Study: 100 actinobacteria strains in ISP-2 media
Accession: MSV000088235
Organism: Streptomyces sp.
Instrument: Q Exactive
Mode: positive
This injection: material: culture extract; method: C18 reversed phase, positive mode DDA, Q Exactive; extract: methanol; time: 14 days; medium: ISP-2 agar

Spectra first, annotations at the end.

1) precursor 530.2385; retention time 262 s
121.1012 37 C9H13+
123.0804 17 C8H11O+
144.0654 29 C6H10NO3+
163.1118 18 C11H15O+
166.0862 41 C9H12NO2+
169.0859 11 C9H13O3+
189.0545 13 C11H9O3+
192.0653 38 C10H10NO3+
206.0814 17 C11H12NO3+
274.1072 34 C15H16NO4+
292.1178 19 C15H18NO5+
298.1437 29 C18H20NO3+
300.0864 20 C16H14NO5+
314.1021 18 C17H16NO5+
350.1750 16 C22H24NO3+
368.1856 44 C22H26NO4+
386.1961 39 C22H28NO5+
410.1961 12 C24H28NO5+
424.1752 100 C24H26NO6+
476.2069 21 C28H30NO6+ (loss of 3 H2O)
494.2173 43 C28H32NO7+ (loss of 2 H2O)
512.2272 47 C28H34NO8+ (loss of H2O)
2) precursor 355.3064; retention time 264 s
210.1964 7 C12H24N3+
211.1996 2
281.2588 3 C17H33N2O+ (loss of C2H6N2O)
282.2538 24 C16H32N3O+ (loss of C3H7NO)
283.2571 1
289.2273 2
292.2746 2 C18H34N3+ (loss of CH5NO2)
299.2691 7 C17H35N2O2+ (loss of C2H4N2)
307.2381 3
338.2803 3 C19H36N3O2+ (loss of NH3)
355.3066 100 precursor
3) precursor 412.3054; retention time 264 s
127.1117 7 C8H15O+
155.1066 5 C9H15O2+
161.1324 6 C12H17+
170.1174 5 C9H16NO2+
224.1644 4 C13H22NO2+
230.0445 7
308.2216 6 C18H30NO3+
330.2789 7 C22H36NO+ (loss of CH6O4)
348.2896 36 C22H38NO2+ (loss of CH2O2 + H2O)
349.2932 5
376.2845 22 C23H38NO3+ (loss of 2 H2O)
394.2950 100 C23H40NO4+ (loss of H2O)
395.2983 13
412.3108 11
4) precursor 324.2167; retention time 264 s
110.0600 100 C6H8NO+
113.0596 40 C6H9O2+
119.0855 11 C9H11+
121.1011 60 C9H13+
123.0804 12 C8H11O+
127.0389 10 C6H7O3+
135.1166 11 C10H15+
137.0960 19 C9H13O+
141.0910 8 C8H13O2+
145.1011 6 C11H13+
151.1481 6 C11H19+
153.1273 19 C10H17O+
163.1116 34 C11H15O+
167.0701 12 C9H11O3+
181.1221 17 C11H17O2+
197.1537 6 C12H21O2+
215.1638 6 C12H23O3+
260.2008 23 C17H26NO+ (loss of CH2O2 + H2O)
278.2112 56 C17H28NO2+ (loss of CH2O2)
288.1954 54 C18H26NO2+ (loss of 2 H2O)
306.2060 42 C18H28NO3+ (loss of H2O)
324.2167 29 precursor
5) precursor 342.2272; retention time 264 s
110.0600 100 C6H8NO+
121.1011 7 C9H13+
128.0706 9 C6H10NO2+
151.1481 8 C11H19+
163.1117 5 C11H15O+
197.1534 7 C12H21O2+
215.1642 8 C12H23O3+
230.0446 14
260.2008 27 C17H26NO+ (loss of CH6O4)
278.2113 51 C17H28NO2+ (loss of CH2O2 + H2O)
279.2148 4
280.2746 14
288.1956 59 C18H26NO2+ (loss of 3 H2O)
289.1989 5
306.2062 65 C18H28NO3+ (loss of 2 H2O)
307.2095 7
324.2168 61 C18H30NO4+ (loss of H2O)
325.2199 5
6) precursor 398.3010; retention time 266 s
282.2538 23 C16H32N3O+
283.2572 2
324.2529 2 C19H34NO3+ (loss of C2H6N2O)
342.2636 2 C19H36NO4+ (loss of C2H4N2)
398.3011 100 precursor
7) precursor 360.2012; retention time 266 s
113.0596 31 C6H9O2+
119.0855 7 C9H11+
121.1011 65 C9H13+
123.0803 7 C8H11O+
127.0389 9 C6H7O3+
127.0753 7 C7H11O2+
135.1167 11 C10H15+
145.1011 7 C11H13+
153.1273 23 C10H17O+
163.1117 63 C11H15O+
181.1222 100 C11H17O2+
182.1255 6
8) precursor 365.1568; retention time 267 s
113.0596 3 C6H9O2+
123.0803 2 C8H11O+
167.0314 30 C6H8NaO4+
203.1041 6 C11H16NaO2+
221.1148 55 C11H18NaO3+
222.1177 2
230.0446 3
239.1252 12 C11H20NaO4+
258.0757 3
303.1564 5 C16H24NaO4+ (loss of CH2O3)
347.1464 7 C17H24NaO6+ (loss of H2O)
365.1570 100 precursor
9) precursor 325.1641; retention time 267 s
107.0854 6 C8H11+
110.0599 4
113.0596 50 C6H9O2+
119.0855 13 C9H11+
121.1011 100 C9H13+
122.1044 5
123.0803 10 C8H11O+
127.0389 11 C6H7O3+
127.0753 11 C7H11O2+
135.1167 18 C10H15+
145.1010 11 C11H13+
153.1273 40 C10H17O+
163.1116 55 C11H15O+
164.1149 4
167.0703 6 C9H11O3+
181.1222 37 C11H17O2+
249.1484 6 C15H21O3+ (loss of C2H4O3)
308.2694 9
10) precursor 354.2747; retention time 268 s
210.1964 7 C12H24N3+
230.0447 3
280.2390 4 C16H30N3O+ (loss of C3H6O2)
292.2745 57 C18H34N3+ (loss of CH2O3)
293.2783 4
298.2373 3 C17H32NO3+ (loss of C2H4N2)
336.2650 5 C19H34N3O2+ (loss of H2O)
354.2750 100 precursor
11) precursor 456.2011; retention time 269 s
109.0284 19 C6H5O2+
126.0549 86 C6H8NO2+
127.0389 12 C6H7O3+
227.1065 16 C15H15O2+
232.0966 22 C13H14NO3+
237.0909 31 C16H13O2+
253.0857 12 C16H13O3+
253.1219 17 C17H17O2+
254.1172 27 C16H16NO2+
255.1015 85 C16H15O3+
272.1279 84 C16H18NO3+
277.1222 61 C19H17O2+
288.1596 13 C17H22NO3+
294.1484 37 C19H20NO2+
295.1326 27 C19H19O3+
312.1592 100 C19H22NO3+
313.1614 11
330.1700 28 C19H24NO4+
380.1494 19 C22H22NO5+ (loss of C3H8O2)
402.1705 13 C25H24NO4+ (loss of 3 H2O)
420.1798 21 C25H26NO5+ (loss of 2 H2O)
438.1911 12 C25H28NO6+ (loss of H2O)
12) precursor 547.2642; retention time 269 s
121.1011 29 C9H13+
123.0804 27 C8H11O+
126.0549 100 C6H8NO2+
144.0654 30 C6H10NO3+
163.1116 39 C11H15O+
181.1222 28 C11H17O2+
188.0705 49 C11H10NO2+
189.0545 90 C11H9O3+
204.0654 17 C11H10NO3+
206.0811 75 C11H12NO3+
228.0654 36 C13H10NO3+
255.1015 22 C16H15O3+
272.1277 33 C16H18NO3+
312.1592 68 C19H22NO3+
314.1021 41 C17H16NO5+
330.1697 53 C19H24NO4+
332.1125 31 C17H18NO6+
350.1748 21 C22H24NO3+
368.1855 55 C22H26NO4+
420.1803 19 C25H26NO5+
438.1910 39 C25H28NO6+
476.2065 23 C28H30NO6+ (loss of H9NO3)
13) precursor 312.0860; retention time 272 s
109.0284 6 C6H5O2+
228.0654 5 C13H10NO3+ (loss of C4H4O2)
238.0861 17 C15H12NO2+ (loss of C2H2O3)
251.0575 8
266.0810 99 C16H12NO3+ (loss of CH2O2)
267.0650 14 C16H11O4+ (loss of CH3NO)
267.0844 9
284.0917 4 C16H14NO4+ (loss of CO)
294.0758 100 C17H12NO4+ (loss of H2O)
294.2427 5
295.0798 11
312.0864 27 precursor
14) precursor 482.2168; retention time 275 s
107.0855 19 C8H11+
121.1011 48 C9H13+
123.0804 27 C8H11O+
149.0961 21 C10H13O+
163.1116 36 C11H15O+
181.1222 14 C11H17O2+
190.0862 33 C11H12NO2+
216.0655 36 C12H10NO3+
230.0447 14 C12H8NO4+
242.0814 16 C14H12NO3+
284.0917 40 C16H14NO4+
298.1073 100 C17H16NO4+
302.1023 67 C16H16NO5+
316.1177 93 C17H18NO5+
324.0866 20 C18H14NO5+
338.1750 90 C21H24NO3+
356.1852 19 C21H26NO4+
402.3475 24
420.3582 68
446.1950 22 C27H28NO5+ (loss of 2 H2O)
464.2067 48 C27H30NO6+ (loss of H2O)
482.2159 28 precursor
15) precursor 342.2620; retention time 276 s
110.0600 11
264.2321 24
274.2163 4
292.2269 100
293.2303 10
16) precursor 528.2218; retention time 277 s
121.1011 8 C9H13+
127.0753 5 C7H11O2+
153.1273 17 C10H17O+
163.1116 7 C11H15O+
181.1221 10 C11H17O2+
204.0654 14 C11H10NO3+
230.0447 5 C12H8NO4+
266.0810 24 C16H12NO3+
294.0758 100 C17H12NO4+
295.0791 9
312.0864 51 C17H14NO5+
313.0898 5
17) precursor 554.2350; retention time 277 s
275.1616 11 C15H24NaO3+
296.0891 2 C15H15NNaO4+
302.0633 3 C13H13NNaO6+
314.1000 1 C15H17NNaO5+
340.0790 9 C16H15NNaO6+
341.0820 1
358.0895 5 C16H17NNaO7+
371.1231 1
518.2145 6
519.2192 1
535.2114 1
536.2250 21 C28H35NNaO8+ (loss of H2O)
537.2288 4
554.2359 100 precursor
18) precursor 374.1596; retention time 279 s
230.0447 100 C12H8NO4+
231.0481 7
310.1436 12 C19H20NO3+ (loss of CH2O2 + H2O)
356.1491 15 C20H22NO5+ (loss of H2O)
19) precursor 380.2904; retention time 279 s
101.0596 1 C5H9O2+
105.0699 1 C8H9+
109.0648 1 C7H9O+
109.1012 1 C8H13+
111.0804 1 C7H11O+
113.0597 1 C6H9O2+
121.1012 1 C9H13+
123.0803 2 C8H11O+
137.0961 1 C9H13O+
157.0860 1 C8H13O3+
183.0654 1
292.2745 12 C18H34N3+ (loss of C3H4O3)
293.2784 1
306.2426 1 C19H32NO2+ (loss of C2H6N2O)
318.2903 7 C20H36N3+ (loss of CH2O3)
319.2941 1
324.2531 2 C19H34NO3+ (loss of C2H4N2)
336.3010 2 C20H38N3O+ (loss of CO2)
349.2480 1 C20H33N2O3+ (loss of CH5N)
362.2801 4 C21H36N3O2+ (loss of H2O)
363.2651 2 C21H35N2O3+ (loss of NH3)
380.2906 100 precursor
20) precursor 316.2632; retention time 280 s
107.0854 48 C8H11+
109.1011 32 C8H13+
112.0756 25 C6H10NO+
121.1011 59 C9H13+
123.1167 33 C9H15+
133.1011 36 C10H13+
135.1167 28 C10H15+
147.1167 47 C11H15+
149.1324 72 C11H17+
161.1324 21 C12H17+
163.1480 21 C12H19+
175.1480 27 C13H19+
187.1479 29 C14H19+
189.1636 60 C14H21+
201.1635 26 C15H21+
203.1793 20 C15H23+
206.1538 21 C13H20NO+
234.1851 22 C15H24NO+ (loss of C6H10)
271.2418 100 C20H31+ (loss of CH3NO)
272.2451 17
299.2368 42 C21H31O+ (loss of NH3)
316.2633 88 precursor
21) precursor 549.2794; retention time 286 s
121.1011 11 C9H13+
135.1167 11 C10H15+
163.1116 21 C11H15O+
181.1222 6 C11H17O2+
216.0654 7 C12H10NO3+
298.1072 28 C17H16NO4+
316.1177 33 C17H18NO5+
324.0864 6
342.0970 11
352.1905 16 C22H26NO3+
368.1489 4
460.2115 18 C28H30NO5+ (loss of H11NO4)
478.2222 100 C28H32NO6+ (loss of H9NO3)
479.2255 17
496.2327 36 C28H34NO7+ (loss of 2 H2O + NH3)
497.2360 6
22) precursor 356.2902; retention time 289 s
238.2526 2 C16H32N+
282.2540 6 C16H32N3O+ (loss of C3H6O2)
294.2901 43 C18H36N3+ (loss of CH2O3)
295.2936 4
300.2525 3 C17H34NO3+ (loss of C2H4N2)
338.2799 3 C19H36N3O2+ (loss of H2O)
356.2904 100 precursor
23) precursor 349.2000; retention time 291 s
109.1012 16 C8H13+
119.0855 21 C9H11+
121.1011 14 C9H13+
143.0339 29 C6H7O4+
149.1325 100 C11H17+
171.1167 15 C13H15+
173.1325 20 C13H17+
187.1480 84 C14H19+
191.1430 14 C13H19O+
199.1117 15 C14H15O+
209.0807 35 C11H13O4+
227.1066 21
229.1586 16 C16H21O+
239.1428 18 C17H19O+
257.1534 25 C17H21O2+ (loss of C3H8O3)
267.1741 18 C19H23O+ (loss of CH6O4)
285.1847 17 C19H25O2+ (loss of CH2O2 + H2O)
293.1747 19 C17H25O4+ (loss of C3H4O)
295.1691 33 C20H23O2+ (loss of 3 H2O)
313.1796 18 C20H25O3+ (loss of 2 H2O)
331.1902 50 C20H27O4+ (loss of H2O)
349.1995 69 precursor
24) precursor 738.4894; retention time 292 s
198.1851 1 C12H24NO+
254.2225 20 C14H28N3O+
255.2257 1
265.1069 1
268.2386 1 C15H30N3O+
291.1226 1
348.0903 1 C15H12F2N5O3+
376.3320 12
377.3360 1
390.3465 1
702.4666 1 C41H58F2N7O+ (loss of 2 H2O)
720.4789 19 C41H60F2N7O2+ (loss of H2O)
721.4828 5
738.4899 100 precursor
25) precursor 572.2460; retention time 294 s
105.0698 8 C8H9+
107.0855 7 C8H11+
121.1011 13 C9H13+
123.0804 13 C8H11O+
135.1168 8 C10H15+
145.1012 6 C11H13+
147.0805 6 C10H11O+
163.1116 10 C11H15O+
189.0544 7 C11H9O3+
206.0812 10 C11H12NO3+
219.1357 17 C12H20NaO2+
282.2534 7
302.1751 7 C18H24NO3+
314.1001 46 C15H17NNaO5+
358.0902 8 C16H17NNaO7+
376.1002 40 C16H19NNaO8+
377.1036 6
404.3638 9
510.2460 100 C27H37NNaO7+ (loss of CH2O3)
511.2494 17
554.2360 15 C28H37NNaO9+ (loss of H2O)
572.2466 43 precursor

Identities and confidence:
1 (530.2385): Tentative composition C28H36NO9+.
2 (355.3064): C19H39N4O2+; most likely C19H38N4O2 as [M+H]+. No structure assigned.
3 (412.3054): C23H42NO5+; most likely C23H41NO5 as [M+H]+. No structure assigned.
4 (324.2167): Composition C18H30NO4+; not identified further.
5 (342.2272): C18H32NO5+; most likely C18H31NO5 as [M+H]+. No structure assigned.
6 (398.3010): Tentative composition C21H40N3O4+.
7 (360.2012): C17H30NO7+; most likely C17H26O7 as [M+NH4]+. No structure assigned.
8 (365.1568): C17H26NaO7+; most likely C17H26O7 as [M+Na]+. No structure assigned.
9 (325.1641): Composition C17H25O6+; not identified further.
10 (354.2747): C19H36N3O3+; most likely C19H35N3O3 as [M+H]+. No structure assigned.
11 (456.2011): Composition C25H30NO7+; not identified further.
12 (547.2642): C28H39N2O9+; most likely C28H35NO9 as [M+NH4]+. No structure assigned.
13 (312.0860): Composition C17H14NO5+; not identified further.
14 (482.2168): Composition C27H32NO7+; not identified further.
15 (342.2620): Unknown.
16 (528.2218): C28H34NO9+; most likely C28H33NO9 as [M+H]+. No structure assigned. Class: Naphthalenes.
17 (554.2350): C28H37NNaO9+; most likely C28H37NO9 as [M+Na]+. No structure assigned.
18 (374.1596): Tentative composition C20H24NO6+.
19 (380.2904): C21H38N3O3+; most likely C21H37N3O3 as [M+H]+. No structure assigned.
20 (316.2632): Composition C21H34NO+; not identified further.
21 (549.2794): C28H41N2O9+; most likely C28H37NO9 as [M+NH4]+. No structure assigned.
22 (356.2902): C19H38N3O3+; most likely C19H37N3O3 as [M+H]+. No structure assigned.
23 (349.2000): Composition C20H29O5+; not identified further.
24 (738.4894): Formula only (level 4): C41H61F2N7O3, [M+H]+.
25 (572.2460): Composition C28H39NNaO10+; not identified further. This ion alone may not settle the call.
